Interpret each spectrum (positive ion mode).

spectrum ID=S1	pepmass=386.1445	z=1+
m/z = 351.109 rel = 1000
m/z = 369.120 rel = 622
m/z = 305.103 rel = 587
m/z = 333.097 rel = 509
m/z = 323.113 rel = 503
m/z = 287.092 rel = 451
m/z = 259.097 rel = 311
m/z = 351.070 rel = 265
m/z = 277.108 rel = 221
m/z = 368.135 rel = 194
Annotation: The ion is C17H24NO9+. Retention time: 2.3 min.
Fragment ions: 259.097 C15H15O4+ | 277.108 C15H17O5+ | 287.092 C16H15O5+ loss of CH9NO4 | 305.103 C16H17O6+ loss of CH7NO3 | 323.113 C16H19O7+ loss of CH5NO2 | 333.097 C17H17O7+ loss of 2 H2O + NH3 | 351.109 C17H19O8+ loss of H2O + NH3 | 368.135 C17H22NO8+ loss of H2O | 369.120 C17H21O9+ loss of NH3

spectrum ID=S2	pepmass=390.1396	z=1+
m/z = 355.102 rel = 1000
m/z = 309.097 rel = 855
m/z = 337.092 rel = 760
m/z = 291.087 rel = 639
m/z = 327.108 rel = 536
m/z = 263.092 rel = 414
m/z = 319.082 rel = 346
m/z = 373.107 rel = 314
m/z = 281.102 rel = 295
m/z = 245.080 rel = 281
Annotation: Unassigned. Retention time: 2.4 min.

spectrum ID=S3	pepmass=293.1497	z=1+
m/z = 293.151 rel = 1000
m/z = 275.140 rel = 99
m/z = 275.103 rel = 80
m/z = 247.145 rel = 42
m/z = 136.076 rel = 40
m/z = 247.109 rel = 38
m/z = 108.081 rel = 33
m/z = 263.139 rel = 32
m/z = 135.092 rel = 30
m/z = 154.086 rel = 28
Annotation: The ion is C15H21N2O4+. Retention time: 2.4 min.
Fragment ions: 108.081 C7H10N+ | 135.092 C8H11N2+ | 136.076 C8H10NO+ | 154.086 C8H12NO2+ | 247.109 C13H15N2O3+ loss of C2H6O | 247.145 C14H19N2O2+ loss of CH2O2 | 263.139 C14H19N2O3+ loss of CH2O | 275.140 C15H19N2O3+ loss of H2O | 293.151 precursor

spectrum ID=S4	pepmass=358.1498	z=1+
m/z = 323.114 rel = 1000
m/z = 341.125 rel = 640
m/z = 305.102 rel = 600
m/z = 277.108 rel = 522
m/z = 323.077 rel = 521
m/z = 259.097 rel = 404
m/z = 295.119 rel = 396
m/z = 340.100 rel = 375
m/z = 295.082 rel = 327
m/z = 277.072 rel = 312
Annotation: The ion is C16H24NO8+. Retention time: 2.4 min.
Fragment ions: 259.097 C15H15O4+ loss of CH9NO4 | 277.072 C14H13O6+ loss of C2H11NO2 | 277.108 C15H17O5+ loss of CH7NO3 | 295.082 C14H15O7+ loss of C2H9NO | 295.119 C15H19O6+ loss of CH5NO2 | 305.102 C16H17O6+ loss of 2 H2O + NH3 | 323.114 C16H19O7+ loss of H2O + NH3 | 341.125 C16H21O8+ loss of NH3

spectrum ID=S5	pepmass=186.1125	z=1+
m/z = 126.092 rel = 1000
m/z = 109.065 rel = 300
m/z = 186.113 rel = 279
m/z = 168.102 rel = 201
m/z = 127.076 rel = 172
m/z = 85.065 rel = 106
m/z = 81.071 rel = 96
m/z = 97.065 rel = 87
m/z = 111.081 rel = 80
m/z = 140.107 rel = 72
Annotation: The ion is C9H16NO3+. Retention time: 2.3 min.
Fragment ions: 81.071 C6H9+ | 85.065 C5H9O+ | 97.065 C6H9O+ loss of C3H7NO2 | 109.065 C7H9O+ loss of C2H7NO2 | 111.081 C7H11O+ loss of C2H5NO2 | 126.092 C7H12NO+ loss of C2H4O2 | 127.076 C7H11O2+ loss of C2H5NO | 140.107 C8H14NO+ loss of CH2O2 | 168.102 C9H14NO2+ loss of H2O | 186.113 precursor

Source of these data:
Source given for the study: environmental samples
MS platform: Q Exactive
Preparation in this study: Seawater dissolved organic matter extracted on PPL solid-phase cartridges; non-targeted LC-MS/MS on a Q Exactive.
Run details: extract: PPL solid-phase extraction; setting: California Current Ecosystem, summer 2019; material: seawater dissolved organic matter, PPL extract
Dataset: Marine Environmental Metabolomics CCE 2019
